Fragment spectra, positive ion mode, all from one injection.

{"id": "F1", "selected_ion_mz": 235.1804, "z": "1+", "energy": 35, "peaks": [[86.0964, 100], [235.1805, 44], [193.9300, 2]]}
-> Likely formula C14H22N2O ([M+H]+, ion C14H23N2O+). (p = 0.92). It comes off at 2088 s.
Peaks: 86.0964 C5H12N+ (loss of C9H11NO); 235.1805 precursor

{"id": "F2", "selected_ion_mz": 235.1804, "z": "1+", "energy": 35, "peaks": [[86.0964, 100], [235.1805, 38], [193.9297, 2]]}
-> Likely formula C14H22N2O ([M+H]+, ion C14H23N2O+). (p = 0.92). It comes off at 2092 s.
Peaks: 86.0964 C5H12N+ (loss of C9H11NO); 235.1805 precursor

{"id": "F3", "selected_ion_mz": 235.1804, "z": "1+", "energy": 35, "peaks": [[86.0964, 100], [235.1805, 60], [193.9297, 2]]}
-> Likely formula C14H22N2O ([M+H]+, ion C14H23N2O+). (p = 0.93). It comes off at 2095 s.
Peaks: 86.0964 C5H12N+ (loss of C9H11NO); 235.1805 precursor

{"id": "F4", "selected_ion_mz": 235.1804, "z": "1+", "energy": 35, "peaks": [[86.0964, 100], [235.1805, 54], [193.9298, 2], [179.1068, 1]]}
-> Likely formula C14H22N2O ([M+H]+, ion C14H23N2O+). (p = 0.92). It comes off at 2099 s.
Peaks: 86.0964 C5H12N+ (loss of C9H11NO); 235.1805 precursor

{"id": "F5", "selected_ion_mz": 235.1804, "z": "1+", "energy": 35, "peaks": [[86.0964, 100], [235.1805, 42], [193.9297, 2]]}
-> Likely formula C14H22N2O ([M+H]+, ion C14H23N2O+). (p = 0.92). It comes off at 2102 s.
Peaks: 86.0964 C5H12N+ (loss of C9H11NO); 235.1805 precursor

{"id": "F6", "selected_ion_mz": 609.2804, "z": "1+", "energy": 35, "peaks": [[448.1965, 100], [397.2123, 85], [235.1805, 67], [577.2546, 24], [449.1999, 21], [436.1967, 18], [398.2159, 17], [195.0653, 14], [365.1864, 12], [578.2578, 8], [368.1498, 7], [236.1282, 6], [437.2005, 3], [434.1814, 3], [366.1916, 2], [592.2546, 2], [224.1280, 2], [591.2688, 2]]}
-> Formula C33H40N2O9, ion [M+H]+. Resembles Reserpine (C1C2CC(OC(=O)c3cc(OC)c(OC)c(OC)c3)C(OC)C(C(=O)OC)C2CC2c3[nH]c4cc(OC)ccc4c3CCN12) but not peak for peak; possibly an isomer. It comes off at 2105 s.
Peaks: 195.0653 C10H11O4+; 224.1280 C12H18NO3+; 236.1282 C13H18NO3+; 365.1864 C22H25N2O3+; 368.1498 C21H22NO5+; 397.2123 C23H29N2O4+; 434.1814 C22H28NO8+ (loss of C11H13NO); 436.1967 C22H30NO8+ (loss of C11H11NO); 448.1965 C23H30NO8+ (loss of C10H11NO); 577.2546 C32H37N2O8+ (loss of CH4O); 591.2688 C33H39N2O8+ (loss of H2O); 592.2546 C33H38NO9+ (loss of NH3)

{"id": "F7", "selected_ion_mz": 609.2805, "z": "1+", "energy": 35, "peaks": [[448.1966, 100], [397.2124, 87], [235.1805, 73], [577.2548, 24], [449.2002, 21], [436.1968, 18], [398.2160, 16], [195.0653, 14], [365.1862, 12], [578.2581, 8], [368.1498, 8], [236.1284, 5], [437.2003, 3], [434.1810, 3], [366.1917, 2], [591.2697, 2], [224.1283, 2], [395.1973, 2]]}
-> C33H40N2O9, [M+H]+: Reserpine or an isomer (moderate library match). C1CN2CC3CC(OC(=O)c4cc(OC)c(OC)c(OC)c4)C(OC)C(C(=O)OC)C3CC2c2[nH]c3cc(OC)ccc3c21. It comes off at 2107 s.
Peaks: 195.0653 C10H11O4+; 224.1283 C12H18NO3+; 236.1284 C13H18NO3+; 365.1862 C22H25N2O3+; 368.1498 C21H22NO5+; 397.2124 C23H29N2O4+; 434.1810 C22H28NO8+ (loss of C11H13NO); 436.1968 C22H30NO8+ (loss of C11H11NO); 448.1966 C23H30NO8+ (loss of C10H11NO); 577.2548 C32H37N2O8+ (loss of CH4O); 591.2697 C33H39N2O8+ (loss of H2O)

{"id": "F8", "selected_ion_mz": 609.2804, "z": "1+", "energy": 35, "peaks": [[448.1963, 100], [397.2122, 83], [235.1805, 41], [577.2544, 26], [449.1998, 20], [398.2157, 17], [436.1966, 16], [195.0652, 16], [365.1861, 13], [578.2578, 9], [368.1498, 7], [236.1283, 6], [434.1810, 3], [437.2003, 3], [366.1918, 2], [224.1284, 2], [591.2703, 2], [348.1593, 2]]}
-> Level 2: Reserpine | C33H40N2O9 | [M+H]+ | COC(=O)C1C2CC3c4[nH]c5cc(OC)ccc5c4CCN3CC2CC(OC(=O)c2cc(OC)c(OC)c(OC)c2)C1OC. It comes off at 2109 s.
Peaks: 195.0652 C10H11O4+ (piece *C(=O)c1cc(OC)c(OC)c(OC)c1); 224.1284 C12H18NO3+; 236.1283 C13H18NO3+; 348.1593 C22H22NO3+; 365.1861 C22H25N2O3+; 368.1498 C21H22NO5+; 397.2122 C23H29N2O4+; 434.1810 C22H28NO8+ (loss of C11H13NO); 436.1966 C22H30NO8+ (loss of C11H11NO); 448.1963 C23H30NO8+ (loss of C10H11NO); 577.2544 C32H37N2O8+ (loss of CH4O); 591.2703 C33H39N2O8+ (loss of H2O)

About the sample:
Organism listed for the study: Synechocystis sp. PCC 6803
MS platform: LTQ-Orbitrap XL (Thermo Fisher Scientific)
Sample: strain: PCC 6803; organism: Synechocystis sp. PCC 6803
Data set: Synechocystis sp. metabolite analysis
Repository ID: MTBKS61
